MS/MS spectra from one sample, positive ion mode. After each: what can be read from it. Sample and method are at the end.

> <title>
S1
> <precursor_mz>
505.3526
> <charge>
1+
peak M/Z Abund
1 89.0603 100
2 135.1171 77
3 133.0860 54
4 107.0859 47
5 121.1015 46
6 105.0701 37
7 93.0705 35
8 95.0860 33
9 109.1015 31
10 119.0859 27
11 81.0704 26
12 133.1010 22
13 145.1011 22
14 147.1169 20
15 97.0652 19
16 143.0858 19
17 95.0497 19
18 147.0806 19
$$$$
Tentative composition C30H49O6+. Estimated probability 0.82. Retention 9.7 min.
Assigned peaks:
m/z 81.0704 C6H9+
m/z 93.0705 C7H9+
m/z 95.0497 C6H7O+
m/z 95.0860 C7H11+
m/z 97.0652 C6H9O+
m/z 105.0701 C8H9+
m/z 107.0859 C8H11+
m/z 109.1015 C8H13+
m/z 119.0859 C9H11+
m/z 121.1015 C9H13+
m/z 135.1171 C10H15+
m/z 143.0858 C11H11+
m/z 147.0806 C10H11O+
m/z 147.1169 C11H15+

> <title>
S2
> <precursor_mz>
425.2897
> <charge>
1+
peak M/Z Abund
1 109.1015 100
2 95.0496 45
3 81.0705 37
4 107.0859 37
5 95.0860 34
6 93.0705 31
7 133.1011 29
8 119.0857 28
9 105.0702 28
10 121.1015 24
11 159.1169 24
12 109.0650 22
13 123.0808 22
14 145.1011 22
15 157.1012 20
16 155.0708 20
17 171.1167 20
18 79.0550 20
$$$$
C24H41O6+; most likely C24H40O6 as [M+H]+. No structure assigned. Estimated probability 0.90. Retention 9.6 min.
Assigned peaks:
m/z 79.0550 C6H7+
m/z 81.0705 C6H9+
m/z 93.0705 C7H9+
m/z 95.0496 C6H7O+
m/z 95.0860 C7H11+
m/z 105.0702 C8H9+
m/z 107.0859 C8H11+
m/z 109.0650 C7H9O+
m/z 109.1015 C8H13+
m/z 119.0857 C9H11+
m/z 121.1015 C9H13+
m/z 123.0808 C8H11O+
m/z 155.0708 C8H11O3+
m/z 157.1012 C12H13+
m/z 159.1169 C12H15+
m/z 171.1167 C13H15+

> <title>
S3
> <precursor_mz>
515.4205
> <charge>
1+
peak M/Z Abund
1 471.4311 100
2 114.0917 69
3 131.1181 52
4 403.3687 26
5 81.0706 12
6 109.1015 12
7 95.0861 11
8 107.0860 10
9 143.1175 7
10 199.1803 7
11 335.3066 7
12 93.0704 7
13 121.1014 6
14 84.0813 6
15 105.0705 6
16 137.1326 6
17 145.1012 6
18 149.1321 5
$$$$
C32H55N2O3+; most likely C32H54N2O3 as [M+H]+. No structure assigned. Class: Prenol lipids. Estimated probability 0.93. Retention 10.1 min.
Assigned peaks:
m/z 81.0706 C6H9+
m/z 84.0813 C5H10N+
m/z 93.0704 C7H9+
m/z 95.0861 C7H11+
m/z 105.0705 C8H9+
m/z 107.0860 C8H11+
m/z 109.1015 C8H13+
m/z 114.0917 C6H12NO+
m/z 121.1014 C9H13+
m/z 131.1181 C6H15N2O+
m/z 137.1326 C10H17+
m/z 143.1175 C7H15N2O+
m/z 149.1321 C11H17+
m/z 199.1803 C11H23N2O+
m/z 335.3066 C21H39N2O+ loss of C11H16O2
m/z 403.3687 C26H47N2O+ loss of C6H8O2
m/z 471.4311 C31H55N2O+ loss of CO2

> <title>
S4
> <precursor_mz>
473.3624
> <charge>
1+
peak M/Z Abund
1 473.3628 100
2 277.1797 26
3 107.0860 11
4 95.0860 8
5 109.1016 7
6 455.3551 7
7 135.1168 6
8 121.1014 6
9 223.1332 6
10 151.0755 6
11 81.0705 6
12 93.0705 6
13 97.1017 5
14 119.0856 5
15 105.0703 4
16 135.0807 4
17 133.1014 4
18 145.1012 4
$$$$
Ion formula C30H49O4+; adduct and structure open. Estimated probability 1.00. Retention 10.2 min.
Assigned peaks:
m/z 81.0705 C6H9+
m/z 93.0705 C7H9+
m/z 95.0860 C7H11+
m/z 97.1017 C7H13+
m/z 105.0703 C8H9+
m/z 107.0860 C8H11+
m/z 109.1016 C8H13+
m/z 119.0856 C9H11+
m/z 121.1014 C9H13+
m/z 135.0807 C9H11O+
m/z 135.1168 C10H15+
m/z 151.0755 C9H11O2+
m/z 223.1332 C13H19O3+
m/z 277.1797 C17H25O3+ loss of C13H24O
m/z 473.3628 C30H49O4+ precursor

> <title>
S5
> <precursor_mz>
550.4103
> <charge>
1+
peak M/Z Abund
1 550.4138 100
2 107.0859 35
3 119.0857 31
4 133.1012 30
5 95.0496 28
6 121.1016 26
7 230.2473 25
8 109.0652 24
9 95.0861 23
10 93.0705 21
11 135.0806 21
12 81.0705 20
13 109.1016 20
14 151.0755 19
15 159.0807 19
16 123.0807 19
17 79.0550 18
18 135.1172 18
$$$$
Ion formula C32H56NO6+; adduct and structure open. Estimated probability 1.00. Retention 9.3 min.
Assigned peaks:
m/z 79.0550 C6H7+
m/z 81.0705 C6H9+
m/z 93.0705 C7H9+
m/z 95.0496 C6H7O+
m/z 95.0861 C7H11+
m/z 107.0859 C8H11+
m/z 109.0652 C7H9O+
m/z 109.1016 C8H13+
m/z 119.0857 C9H11+
m/z 121.1016 C9H13+
m/z 123.0807 C8H11O+
m/z 135.0806 C9H11O+
m/z 135.1172 C10H15+
m/z 151.0755 C9H11O2+
m/z 159.0807 C11H11O+
m/z 550.4138 C32H56NO6+ precursor

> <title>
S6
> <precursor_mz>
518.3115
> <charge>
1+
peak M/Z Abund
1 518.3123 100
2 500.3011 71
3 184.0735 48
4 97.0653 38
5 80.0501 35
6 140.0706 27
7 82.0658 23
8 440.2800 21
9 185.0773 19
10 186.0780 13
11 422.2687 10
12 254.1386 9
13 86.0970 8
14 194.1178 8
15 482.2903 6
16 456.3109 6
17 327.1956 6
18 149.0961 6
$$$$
Ion C29H44NO7+; neutral C29H43NO7, RDBE 9; structure open. Retention 9.4 min.
Assigned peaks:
m/z 80.0501 C5H6N+
m/z 82.0658 C5H8N+
m/z 86.0970 C5H12N+
m/z 97.0653 C6H9O+
m/z 140.0706 C7H10NO2+
m/z 149.0961 C10H13O+
m/z 184.0735 C9H12O4+•
m/z 194.1178 C11H16NO2+
m/z 254.1386 C13H20NO4+
m/z 327.1956 C21H27O3+ loss of C8H17NO4
m/z 422.2687 C27H36NO3+ loss of C2H8O4
m/z 440.2800 C27H38NO4+ loss of C2H6O3
m/z 456.3109 C28H42NO4+ loss of CH2O3
m/z 482.2903 C29H40NO5+ loss of 2 H2O
m/z 500.3011 C29H42NO6+ loss of H2O
m/z 518.3123 C29H44NO7+ precursor

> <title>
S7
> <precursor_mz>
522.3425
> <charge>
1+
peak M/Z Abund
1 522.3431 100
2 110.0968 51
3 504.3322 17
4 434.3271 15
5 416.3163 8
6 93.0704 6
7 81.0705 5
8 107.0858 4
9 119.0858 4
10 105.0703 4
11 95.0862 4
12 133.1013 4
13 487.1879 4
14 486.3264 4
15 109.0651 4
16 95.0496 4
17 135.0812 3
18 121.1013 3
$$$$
Ion formula C29H48NO7+; adduct and structure open. Estimated probability 0.99. Retention 7.0 min.
Assigned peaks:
m/z 81.0705 C6H9+
m/z 93.0704 C7H9+
m/z 95.0496 C6H7O+
m/z 95.0862 C7H11+
m/z 105.0703 C8H9+
m/z 107.0858 C8H11+
m/z 109.0651 C7H9O+
m/z 110.0968 C7H12N+
m/z 119.0858 C9H11+
m/z 121.1013 C9H13+
m/z 135.0812 C9H11O+
m/z 416.3163 C26H42NO3+ loss of C3H6O4
m/z 434.3271 C26H44NO4+ loss of C3H4O3
m/z 504.3322 C29H46NO6+ loss of H2O
m/z 522.3431 C29H48NO7+ precursor

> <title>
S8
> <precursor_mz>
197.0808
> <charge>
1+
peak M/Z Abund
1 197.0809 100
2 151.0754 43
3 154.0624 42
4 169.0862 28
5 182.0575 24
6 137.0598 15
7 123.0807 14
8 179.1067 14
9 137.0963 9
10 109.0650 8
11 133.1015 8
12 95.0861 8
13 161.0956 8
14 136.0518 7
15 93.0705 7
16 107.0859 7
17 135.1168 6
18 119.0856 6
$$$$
Ion formula C10H13O4+; adduct and structure open. Estimated probability 1.00. Retention 8.9 min.
Assigned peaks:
m/z 93.0705 C7H9+ loss of C3H4O4
m/z 95.0861 C7H11+ loss of C3H2O4
m/z 107.0859 C8H11+ loss of C2H2O4
m/z 109.0650 C7H9O+ loss of C3H4O3
m/z 119.0856 C9H11+ loss of CH2O4
m/z 123.0807 C8H11O+ loss of C2H2O3
m/z 136.0518 C8H8O2+•
m/z 137.0598 C8H9O2+ loss of C2H4O2
m/z 151.0754 C9H11O2+ loss of CH2O2
m/z 154.0624 C8H10O3+•
m/z 169.0862 C9H13O3+ loss of CO
m/z 182.0575 C9H10O4+•
m/z 197.0809 C10H13O4+ precursor

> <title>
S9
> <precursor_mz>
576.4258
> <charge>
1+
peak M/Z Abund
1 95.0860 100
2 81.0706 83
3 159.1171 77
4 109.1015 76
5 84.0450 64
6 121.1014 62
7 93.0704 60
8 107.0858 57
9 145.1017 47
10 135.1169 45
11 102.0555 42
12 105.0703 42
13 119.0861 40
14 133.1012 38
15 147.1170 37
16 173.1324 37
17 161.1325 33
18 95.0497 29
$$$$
Ion formula C34H58NO6+; adduct and structure open. Estimated probability 0.99. Retention 10.4 min.
Assigned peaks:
m/z 81.0706 C6H9+
m/z 84.0450 C4H6NO+
m/z 93.0704 C7H9+
m/z 95.0497 C6H7O+
m/z 95.0860 C7H11+
m/z 102.0555 C4H8NO2+
m/z 105.0703 C8H9+
m/z 107.0858 C8H11+
m/z 109.1015 C8H13+
m/z 119.0861 C9H11+
m/z 121.1014 C9H13+
m/z 135.1169 C10H15+
m/z 147.1170 C11H15+
m/z 159.1171 C12H15+
m/z 161.1325 C12H17+
m/z 173.1324 C13H17+

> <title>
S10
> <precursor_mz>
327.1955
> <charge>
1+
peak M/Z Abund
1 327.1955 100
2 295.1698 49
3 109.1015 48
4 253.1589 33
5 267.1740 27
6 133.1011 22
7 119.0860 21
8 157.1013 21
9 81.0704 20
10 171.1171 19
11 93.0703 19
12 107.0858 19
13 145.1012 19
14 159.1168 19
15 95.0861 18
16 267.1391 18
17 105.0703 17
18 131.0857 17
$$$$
Ion formula C21H27O3+; adduct and structure open. Estimated probability 1.00. Retention 10.3 min.
Assigned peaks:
m/z 81.0704 C6H9+
m/z 93.0703 C7H9+
m/z 95.0861 C7H11+
m/z 105.0703 C8H9+
m/z 107.0858 C8H11+
m/z 109.1015 C8H13+
m/z 119.0860 C9H11+
m/z 131.0857 C10H11+ loss of C11H16O3
m/z 157.1013 C12H13+ loss of C9H14O3
m/z 159.1168 C12H15+ loss of C9H12O3
m/z 171.1171 C13H15+ loss of C8H12O3
m/z 253.1589 C18H21O+ loss of C3H6O2
m/z 267.1391 C18H19O2+ loss of C3H8O
m/z 267.1740 C19H23O+ loss of C2H4O2
m/z 295.1698 C20H23O2+ loss of CH4O
m/z 327.1955 C21H27O3+ precursor

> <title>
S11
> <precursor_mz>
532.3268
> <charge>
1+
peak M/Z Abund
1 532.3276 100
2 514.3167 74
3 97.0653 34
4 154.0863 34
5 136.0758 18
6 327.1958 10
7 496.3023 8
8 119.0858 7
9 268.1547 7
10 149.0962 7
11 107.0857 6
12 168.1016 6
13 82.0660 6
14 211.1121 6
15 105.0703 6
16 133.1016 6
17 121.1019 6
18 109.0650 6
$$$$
C30H46NO7+; most likely C30H45NO7 as [M+H]+. No structure assigned. Estimated probability 0.84. Retention 9.4 min.
Assigned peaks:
m/z 82.0660 C5H8N+
m/z 97.0653 C6H9O+
m/z 105.0703 C8H9+
m/z 107.0857 C8H11+
m/z 109.0650 C7H9O+
m/z 119.0858 C9H11+
m/z 121.1019 C9H13+
m/z 136.0758 C8H10NO+
m/z 149.0962 C10H13O+
m/z 154.0863 C8H12NO2+
m/z 168.1016 C9H14NO2+
m/z 211.1121 C15H15O+
m/z 268.1547 C14H22NO4+
m/z 327.1958 C21H27O3+
m/z 514.3167 C30H44NO6+ loss of H2O
m/z 532.3276 C30H46NO7+ precursor

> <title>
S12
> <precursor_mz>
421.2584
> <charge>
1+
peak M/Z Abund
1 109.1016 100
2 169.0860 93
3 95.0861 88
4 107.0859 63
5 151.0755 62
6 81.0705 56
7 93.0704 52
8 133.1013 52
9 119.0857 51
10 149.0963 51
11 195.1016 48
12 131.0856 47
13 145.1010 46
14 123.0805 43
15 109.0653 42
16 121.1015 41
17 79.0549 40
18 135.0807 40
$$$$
Ion formula C24H37O6+; adduct and structure open. Estimated probability 1.00. Retention 10.5 min.
Assigned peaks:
m/z 79.0549 C6H7+
m/z 81.0705 C6H9+
m/z 93.0704 C7H9+
m/z 95.0861 C7H11+
m/z 107.0859 C8H11+
m/z 109.0653 C7H9O+
m/z 109.1016 C8H13+
m/z 119.0857 C9H11+
m/z 121.1015 C9H13+
m/z 123.0805 C8H11O+
m/z 131.0856 C10H11+
m/z 135.0807 C9H11O+
m/z 149.0963 C10H13O+
m/z 151.0755 C9H11O2+
m/z 169.0860 C9H13O3+
m/z 195.1016 C11H15O3+

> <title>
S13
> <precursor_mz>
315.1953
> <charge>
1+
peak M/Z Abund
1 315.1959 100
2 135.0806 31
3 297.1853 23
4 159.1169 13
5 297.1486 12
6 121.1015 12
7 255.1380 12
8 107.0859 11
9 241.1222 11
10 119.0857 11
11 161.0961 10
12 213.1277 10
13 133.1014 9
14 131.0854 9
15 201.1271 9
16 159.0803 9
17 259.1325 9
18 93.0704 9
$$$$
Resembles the [M+H-H2O]+ spectrum of 7-hydroxy-10-(hydroxymethyl)-4,8,11,15-tetramethylbicyclo[11.2.0]pentadeca-4,8,14-trien-6-one (CC1=CC(=O)C(O)C(C)=CC(CO)C(C)CC2C=C(C)C2CC1, m/z 301.2162); the precursor differs by +O -H2. That gives C20H27O3+. The link is tentative. Retention 9.6 min.
Assigned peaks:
m/z 93.0704 C7H9+
m/z 107.0859 C8H11+
m/z 119.0857 C9H11+ loss of C11H16O3
m/z 121.1015 C9H13+ loss of C11H14O3
m/z 131.0854 C10H11+ loss of C10H16O3
m/z 135.0806 C9H11O+ loss of C11H16O2
m/z 159.0803 C11H11O+ loss of C9H16O2
m/z 159.1169 C12H15+ loss of C8H12O3
m/z 161.0961 C11H13O+ loss of C9H14O2
m/z 201.1271 C14H17O+ loss of C6H10O2
m/z 213.1277 C15H17O+ loss of C5H10O2
m/z 241.1222 C16H17O2+ loss of C4H10O
m/z 255.1380 C17H19O2+ loss of C3H8O
m/z 259.1325 C16H19O3+ loss of C4H8
m/z 297.1853 C20H25O2+ loss of H2O
m/z 315.1959 C20H27O3+ precursor

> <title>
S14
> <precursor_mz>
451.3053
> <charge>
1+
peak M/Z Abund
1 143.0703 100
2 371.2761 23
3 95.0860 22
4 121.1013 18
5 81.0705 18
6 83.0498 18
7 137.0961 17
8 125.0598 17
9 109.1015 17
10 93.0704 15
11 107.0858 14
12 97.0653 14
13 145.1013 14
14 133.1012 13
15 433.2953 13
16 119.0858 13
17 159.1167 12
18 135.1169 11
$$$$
C26H43O6+; most likely C26H42O6 as [M+H]+. No structure assigned. Estimated probability 0.84. Retention 10.4 min.
Assigned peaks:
m/z 81.0705 C6H9+
m/z 83.0498 C5H7O+
m/z 93.0704 C7H9+
m/z 95.0860 C7H11+
m/z 97.0653 C6H9O+
m/z 107.0858 C8H11+
m/z 109.1015 C8H13+
m/z 119.0858 C9H11+
m/z 121.1013 C9H13+
m/z 125.0598 C7H9O2+
m/z 135.1169 C10H15+
m/z 137.0961 C9H13O+
m/z 143.0703 C7H11O3+
m/z 159.1167 C12H15+
m/z 433.2953 C26H41O5+ loss of H2O

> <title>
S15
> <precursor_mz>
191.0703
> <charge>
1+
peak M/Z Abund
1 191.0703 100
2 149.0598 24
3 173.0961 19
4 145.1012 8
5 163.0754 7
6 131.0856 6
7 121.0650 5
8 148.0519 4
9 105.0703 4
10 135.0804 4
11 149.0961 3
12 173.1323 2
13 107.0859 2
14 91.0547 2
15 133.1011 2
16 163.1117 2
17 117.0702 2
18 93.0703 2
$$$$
Ion formula C11H11O3+; adduct and structure open. Estimated probability 1.00. Retention 7.4 min.
Assigned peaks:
m/z 91.0547 C7H7+ loss of C4H4O3
m/z 93.0703 C7H9+ loss of C4H2O3
m/z 105.0703 C8H9+ loss of C3H2O3
m/z 107.0859 C8H11+ loss of C3O3
m/z 117.0702 C9H9+ loss of C2H2O3
m/z 121.0650 C8H9O+ loss of C3H2O2
m/z 135.0804 C9H11O+ loss of C2O2
m/z 148.0519 C9H8O2+•
m/z 149.0598 C9H9O2+ loss of C2H2O
m/z 163.0754 C10H11O2+ loss of CO
m/z 191.0703 C11H11O3+ precursor

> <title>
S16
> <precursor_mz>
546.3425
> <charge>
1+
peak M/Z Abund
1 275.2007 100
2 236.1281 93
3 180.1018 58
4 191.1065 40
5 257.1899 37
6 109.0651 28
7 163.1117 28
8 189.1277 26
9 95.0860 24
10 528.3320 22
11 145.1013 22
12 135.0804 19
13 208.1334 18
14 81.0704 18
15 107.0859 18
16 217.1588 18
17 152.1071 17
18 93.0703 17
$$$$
Ion formula C31H48NO7+; adduct and structure open. Estimated probability 0.96. Retention 10.4 min.
Assigned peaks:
m/z 81.0704 C6H9+
m/z 93.0703 C7H9+
m/z 95.0860 C7H11+
m/z 107.0859 C8H11+
m/z 109.0651 C7H9O+
m/z 135.0804 C9H11O+
m/z 152.1071 C9H14NO+
m/z 163.1117 C11H15O+
m/z 180.1018 C10H14NO2+
m/z 189.1277 C13H17O+
m/z 191.1065 C12H15O2+
m/z 208.1334 C12H18NO2+
m/z 217.1588 C15H21O+
m/z 236.1281 C13H18NO3+
m/z 257.1899 C18H25O+
m/z 275.2007 C18H27O2+
m/z 528.3320 C31H46NO6+ loss of H2O

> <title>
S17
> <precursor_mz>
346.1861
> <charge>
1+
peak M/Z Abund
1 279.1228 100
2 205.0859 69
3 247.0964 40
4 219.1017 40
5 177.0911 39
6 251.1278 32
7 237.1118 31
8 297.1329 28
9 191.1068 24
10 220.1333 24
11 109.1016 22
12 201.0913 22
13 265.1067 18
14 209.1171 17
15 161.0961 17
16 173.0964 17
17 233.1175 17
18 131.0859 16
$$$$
Ion formula C16H28NO7+; adduct and structure open. Estimated probability 0.99. Retention 7.1 min.
Assigned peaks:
m/z 109.1016 C8H13+
m/z 131.0859 C10H11+
m/z 161.0961 C11H13O+ loss of C5H15NO6
m/z 173.0964 C12H13O+ loss of C4H15NO6
m/z 177.0911 C11H13O2+ loss of C5H15NO5
m/z 201.0913 C13H13O2+ loss of C3H15NO5
m/z 209.1171 C12H17O3+ loss of C4H11NO4
m/z 219.1017 C13H15O3+ loss of C3H13NO4
m/z 220.1333 C13H18NO2+ loss of C3H10O5
m/z 233.1175 C14H17O3+ loss of C2H11NO4
m/z 237.1118 C13H17O4+ loss of C3H11NO3
m/z 247.0964 C14H15O4+ loss of C2H13NO3
m/z 251.1278 C14H19O4+ loss of C2H9NO3
m/z 265.1067 C14H17O5+ loss of C2H11NO2
m/z 279.1228 C15H19O5+ loss of CH9NO2
m/z 297.1329 C15H21O6+ loss of CH7NO

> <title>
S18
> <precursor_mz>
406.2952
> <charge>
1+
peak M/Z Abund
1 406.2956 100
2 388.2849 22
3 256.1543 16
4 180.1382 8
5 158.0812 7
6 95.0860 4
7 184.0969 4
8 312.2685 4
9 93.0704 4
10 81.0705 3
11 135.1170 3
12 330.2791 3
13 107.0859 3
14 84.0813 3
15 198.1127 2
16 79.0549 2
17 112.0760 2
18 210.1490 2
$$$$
Ion formula C24H40NO4+; adduct and structure open. Estimated probability 1.00. Retention 7.1 min.
Assigned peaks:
m/z 79.0549 C6H7+
m/z 81.0705 C6H9+
m/z 84.0813 C5H10N+
m/z 93.0704 C7H9+
m/z 95.0860 C7H11+
m/z 107.0859 C8H11+
m/z 112.0760 C6H10NO+
m/z 135.1170 C10H15+
m/z 158.0812 C7H12NO3+
m/z 180.1382 C11H18NO+
m/z 184.0969 C9H14NO3+
m/z 198.1127 C10H16NO3+
m/z 210.1490 C12H20NO2+ loss of C12H20O2
m/z 256.1543 C13H22NO4+ loss of C11H18
m/z 312.2685 C22H34N+ loss of C2H6O4
m/z 330.2791 C22H36NO+ loss of C2H4O3
m/z 388.2849 C24H38NO3+ loss of H2O
m/z 406.2956 C24H40NO4+ precursor

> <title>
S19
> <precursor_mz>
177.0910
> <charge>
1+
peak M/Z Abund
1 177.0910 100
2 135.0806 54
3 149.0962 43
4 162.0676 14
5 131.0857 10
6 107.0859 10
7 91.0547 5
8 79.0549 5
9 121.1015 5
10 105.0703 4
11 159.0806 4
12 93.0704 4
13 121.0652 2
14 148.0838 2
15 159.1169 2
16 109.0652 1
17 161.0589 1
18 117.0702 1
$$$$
Ion formula C11H13O2+; adduct and structure open. Estimated probability 1.00. Retention 7.5 min.
Assigned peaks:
m/z 79.0549 C6H7+ loss of C5H6O2
m/z 91.0547 C7H7+ loss of C4H6O2
m/z 93.0704 C7H9+ loss of C4H4O2
m/z 105.0703 C8H9+ loss of C3H4O2
m/z 107.0859 C8H11+ loss of C3H2O2
m/z 121.0652 C8H9O+ loss of C3H4O
m/z 121.1015 C9H13+ loss of C2O2
m/z 131.0857 C10H11+ loss of CH2O2
m/z 135.0806 C9H11O+ loss of C2H2O
m/z 149.0962 C10H13O+ loss of CO
m/z 159.0806 C11H11O+ loss of H2O
m/z 162.0676 C10H10O2+•
m/z 177.0910 C11H13O2+ precursor

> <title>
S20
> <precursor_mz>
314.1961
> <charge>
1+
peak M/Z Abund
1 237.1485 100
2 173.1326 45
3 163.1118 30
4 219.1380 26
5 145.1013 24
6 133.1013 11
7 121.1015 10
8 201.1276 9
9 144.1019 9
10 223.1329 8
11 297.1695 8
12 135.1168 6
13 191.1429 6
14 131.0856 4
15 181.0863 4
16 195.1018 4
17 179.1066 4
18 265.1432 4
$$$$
Ion formula C16H28NO5+; adduct and structure open. Estimated probability 1.00. Retention 8.3 min.
Assigned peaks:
m/z 121.1015 C9H13+ loss of C7H15NO5
m/z 131.0856 C10H11+ loss of C6H17NO5
m/z 135.1168 C10H15+ loss of C6H13NO5
m/z 163.1118 C11H15O+ loss of C5H13NO4
m/z 173.1326 C13H17+ loss of C3H11NO5
m/z 179.1066 C11H15O2+ loss of C5H13NO3
m/z 181.0863 C10H13O3+ loss of C6H15NO2
m/z 191.1429 C13H19O+ loss of C3H9NO4
m/z 195.1018 C11H15O3+ loss of C5H13NO2
m/z 201.1276 C14H17O+ loss of C2H11NO4
m/z 219.1380 C14H19O2+ loss of C2H9NO3
m/z 223.1329 C13H19O3+ loss of C3H9NO2
m/z 237.1485 C14H21O3+ loss of C2H7NO2
m/z 265.1432 C15H21O4+ loss of CH7NO
m/z 297.1695 C16H25O5+ loss of NH3

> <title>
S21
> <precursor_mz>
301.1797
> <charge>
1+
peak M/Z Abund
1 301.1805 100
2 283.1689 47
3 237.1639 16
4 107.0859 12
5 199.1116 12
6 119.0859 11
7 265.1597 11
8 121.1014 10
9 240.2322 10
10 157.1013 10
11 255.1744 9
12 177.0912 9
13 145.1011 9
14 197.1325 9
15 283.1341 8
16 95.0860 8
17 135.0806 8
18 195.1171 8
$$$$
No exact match. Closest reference: 3,8,12,16-tetramethyl-7,18-dioxatricyclo[13.3.0.06,8]octadeca-2,11,15-trien-17-one, CC1=CCCC2(C)OC2CCC(C)=CC2OC(=O)C(C)=C2CC1 ([M+H]+ 317.2111), shifted by -16.0313 (-CH4). That gives C19H24O3 ([M+H]+). Treat the relationship as a lead only. Retention 9.0 min.
Assigned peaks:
m/z 95.0860 C7H11+
m/z 107.0859 C8H11+ loss of C11H14O3
m/z 119.0859 C9H11+ loss of C10H14O3
m/z 121.1014 C9H13+ loss of C10H12O3
m/z 135.0806 C9H11O+ loss of C10H14O2
m/z 157.1013 C12H13+ loss of C7H12O3
m/z 177.0912 C11H13O2+ loss of C8H12O
m/z 195.1171 C15H15+ loss of C4H10O3
m/z 197.1325 C15H17+ loss of C4H8O3
m/z 237.1639 C18H21+ loss of CH2O2 + H2O
m/z 255.1744 C18H23O+ loss of CH2O2
m/z 265.1597 C19H21O+ loss of 2 H2O
m/z 283.1689 C19H23O2+ loss of H2O
m/z 301.1805 C19H25O3+ precursor

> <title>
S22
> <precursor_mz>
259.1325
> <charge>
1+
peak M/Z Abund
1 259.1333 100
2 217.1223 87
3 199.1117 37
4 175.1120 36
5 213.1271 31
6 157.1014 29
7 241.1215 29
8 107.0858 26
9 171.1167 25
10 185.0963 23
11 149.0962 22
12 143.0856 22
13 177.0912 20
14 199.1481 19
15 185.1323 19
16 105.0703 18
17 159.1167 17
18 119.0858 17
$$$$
Ion formula C16H19O3+; adduct and structure open. Estimated probability 0.99. Retention 8.4 min.
Assigned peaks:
m/z 105.0703 C8H9+ loss of C8H10O3
m/z 107.0858 C8H11+ loss of C8H8O3
m/z 119.0858 C9H11+ loss of C7H8O3
m/z 143.0856 C11H11+ loss of C5H8O3
m/z 149.0962 C10H13O+ loss of C6H6O2
m/z 157.1014 C12H13+ loss of C4H6O3
m/z 159.1167 C12H15+ loss of C4H4O3
m/z 171.1167 C13H15+ loss of C3H4O3
m/z 175.1120 C12H15O+ loss of C4H4O2
m/z 177.0912 C11H13O2+ loss of C5H6O
m/z 185.0963 C13H13O+ loss of C3H6O2
m/z 185.1323 C14H17+ loss of C2H2O3
m/z 199.1117 C14H15O+ loss of C2H4O2
m/z 213.1271 C15H17O+ loss of CH2O2
m/z 217.1223 C14H17O2+ loss of C2H2O
m/z 259.1333 C16H19O3+ precursor

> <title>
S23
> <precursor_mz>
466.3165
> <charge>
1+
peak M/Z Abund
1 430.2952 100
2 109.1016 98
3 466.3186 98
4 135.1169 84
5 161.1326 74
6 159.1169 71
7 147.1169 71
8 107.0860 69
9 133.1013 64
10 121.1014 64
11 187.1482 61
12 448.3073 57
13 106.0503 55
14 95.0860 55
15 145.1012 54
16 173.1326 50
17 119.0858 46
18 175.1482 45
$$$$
Ion formula C26H44NO6+; adduct and structure open. Estimated probability 1.00. Retention 9.1 min.
Assigned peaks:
m/z 95.0860 C7H11+
m/z 106.0503 C3H8NO3+
m/z 107.0860 C8H11+
m/z 109.1016 C8H13+
m/z 119.0858 C9H11+
m/z 121.1014 C9H13+
m/z 135.1169 C10H15+
m/z 147.1169 C11H15+
m/z 159.1169 C12H15+
m/z 161.1326 C12H17+
m/z 173.1326 C13H17+
m/z 175.1482 C13H19+
m/z 187.1482 C14H19+
m/z 430.2952 C26H40NO4+ loss of 2 H2O
m/z 448.3073 C26H42NO5+ loss of H2O
m/z 466.3186 C26H44NO6+ precursor

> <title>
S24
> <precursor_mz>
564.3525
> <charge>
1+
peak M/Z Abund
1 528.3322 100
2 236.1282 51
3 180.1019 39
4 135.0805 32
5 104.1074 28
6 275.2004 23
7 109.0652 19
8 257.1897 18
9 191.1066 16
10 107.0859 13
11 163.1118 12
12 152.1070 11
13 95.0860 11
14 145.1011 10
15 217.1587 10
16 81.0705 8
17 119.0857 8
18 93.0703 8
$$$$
Ion formula C31H50NO8+; adduct and structure open. Estimated probability 0.98. Retention 10.0 min.
Assigned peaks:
m/z 81.0705 C6H9+
m/z 93.0703 C7H9+
m/z 95.0860 C7H11+
m/z 104.1074 C5H14NO+
m/z 107.0859 C8H11+
m/z 109.0652 C7H9O+
m/z 119.0857 C9H11+
m/z 135.0805 C9H11O+
m/z 152.1070 C9H14NO+
m/z 163.1118 C11H15O+
m/z 180.1019 C10H14NO2+
m/z 191.1066 C12H15O2+
m/z 217.1587 C15H21O+
m/z 236.1282 C13H18NO3+
m/z 257.1897 C18H25O+
m/z 275.2004 C18H27O2+
m/z 528.3322 C31H46NO6+ loss of 2 H2O

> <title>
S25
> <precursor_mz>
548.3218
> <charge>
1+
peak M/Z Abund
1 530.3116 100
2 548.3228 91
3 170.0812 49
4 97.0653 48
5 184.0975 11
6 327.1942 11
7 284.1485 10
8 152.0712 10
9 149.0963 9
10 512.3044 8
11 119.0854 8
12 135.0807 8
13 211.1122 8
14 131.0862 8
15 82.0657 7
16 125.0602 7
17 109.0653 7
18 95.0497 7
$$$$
Ion formula C30H46NO8+; adduct and structure open. Estimated probability 0.98. Retention 9.0 min.
Assigned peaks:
m/z 82.0657 C5H8N+
m/z 95.0497 C6H7O+
m/z 97.0653 C6H9O+
m/z 109.0653 C7H9O+
m/z 119.0854 C9H11+
m/z 125.0602 C7H9O2+
m/z 131.0862 C10H11+
m/z 135.0807 C9H11O+
m/z 149.0963 C10H13O+
m/z 152.0712 C8H10NO2+
m/z 170.0812 C8H12NO3+
m/z 184.0975 C9H14NO3+
m/z 211.1122 C15H15O+
m/z 530.3116 C30H44NO7+ loss of H2O
m/z 548.3228 C30H46NO8+ precursor

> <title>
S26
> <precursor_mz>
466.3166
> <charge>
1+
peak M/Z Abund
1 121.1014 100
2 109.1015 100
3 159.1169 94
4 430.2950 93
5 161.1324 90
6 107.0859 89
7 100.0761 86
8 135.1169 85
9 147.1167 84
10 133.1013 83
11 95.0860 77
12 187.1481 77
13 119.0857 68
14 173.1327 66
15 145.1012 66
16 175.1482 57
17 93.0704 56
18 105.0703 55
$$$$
Ion formula C26H44NO6+; adduct and structure open. Estimated probability 1.00. Retention 8.7 min.
Assigned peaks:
m/z 93.0704 C7H9+
m/z 95.0860 C7H11+
m/z 100.0761 C5H10NO+
m/z 105.0703 C8H9+
m/z 107.0859 C8H11+
m/z 109.1015 C8H13+
m/z 119.0857 C9H11+
m/z 121.1014 C9H13+
m/z 135.1169 C10H15+
m/z 147.1167 C11H15+
m/z 159.1169 C12H15+
m/z 161.1324 C12H17+
m/z 173.1327 C13H17+
m/z 175.1482 C13H19+
m/z 187.1481 C14H19+
m/z 430.2950 C26H40NO4+ loss of 2 H2O

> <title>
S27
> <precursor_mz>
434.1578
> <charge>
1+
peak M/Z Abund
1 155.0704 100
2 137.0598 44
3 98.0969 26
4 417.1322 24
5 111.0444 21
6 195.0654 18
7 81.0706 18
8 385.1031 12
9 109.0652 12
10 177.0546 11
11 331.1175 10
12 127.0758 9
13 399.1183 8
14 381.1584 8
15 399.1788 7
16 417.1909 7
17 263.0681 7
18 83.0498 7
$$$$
Ion formula C19H29ClNO8+; adduct and structure open. Estimated probability 0.97. Retention 7.0 min.
Assigned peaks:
m/z 81.0706 C6H9+
m/z 83.0498 C5H7O+
m/z 109.0652 C7H9O+
m/z 111.0444 C6H7O2+
m/z 127.0758 C7H11O2+
m/z 137.0598 C8H9O2+
m/z 155.0704 C8H11O3+
m/z 177.0546 C10H9O3+
m/z 195.0654 C10H11O4+
m/z 263.0681 C11H16ClO5+ loss of C8H13NO3
m/z 417.1322 C19H26ClO8+ loss of NH3

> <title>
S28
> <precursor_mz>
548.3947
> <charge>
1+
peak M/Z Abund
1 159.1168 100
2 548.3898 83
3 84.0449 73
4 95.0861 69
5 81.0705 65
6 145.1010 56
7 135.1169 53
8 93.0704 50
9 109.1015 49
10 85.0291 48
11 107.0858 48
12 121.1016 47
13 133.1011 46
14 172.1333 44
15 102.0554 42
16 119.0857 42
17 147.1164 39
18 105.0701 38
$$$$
No annotation. Retention 10.2 min.

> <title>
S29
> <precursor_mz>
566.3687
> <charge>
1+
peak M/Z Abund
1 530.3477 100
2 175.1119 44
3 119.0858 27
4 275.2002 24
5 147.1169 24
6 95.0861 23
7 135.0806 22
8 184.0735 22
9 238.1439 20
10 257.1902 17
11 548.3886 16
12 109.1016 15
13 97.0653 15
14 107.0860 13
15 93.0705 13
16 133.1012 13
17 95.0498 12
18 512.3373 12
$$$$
Ion formula C31H52NO8+; adduct and structure open. Estimated probability 0.96. Retention 9.6 min.
Assigned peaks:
m/z 93.0705 C7H9+
m/z 95.0498 C6H7O+
m/z 95.0861 C7H11+
m/z 97.0653 C6H9O+
m/z 107.0860 C8H11+
m/z 109.1016 C8H13+
m/z 119.0858 C9H11+
m/z 135.0806 C9H11O+
m/z 147.1169 C11H15+
m/z 175.1119 C12H15O+
m/z 184.0735 C9H12O4+•
m/z 238.1439 C13H20NO3+
m/z 257.1902 C18H25O+
m/z 275.2002 C18H27O2+
m/z 512.3373 C31H46NO5+ loss of 3 H2O
m/z 530.3477 C31H48NO6+ loss of 2 H2O

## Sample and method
Source given for the study: environmental samples
Instrument: Q Exactive
Preparation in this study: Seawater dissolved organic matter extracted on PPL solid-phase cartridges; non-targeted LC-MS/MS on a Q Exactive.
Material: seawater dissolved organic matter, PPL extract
Extract: PPL solid-phase extraction
Setting: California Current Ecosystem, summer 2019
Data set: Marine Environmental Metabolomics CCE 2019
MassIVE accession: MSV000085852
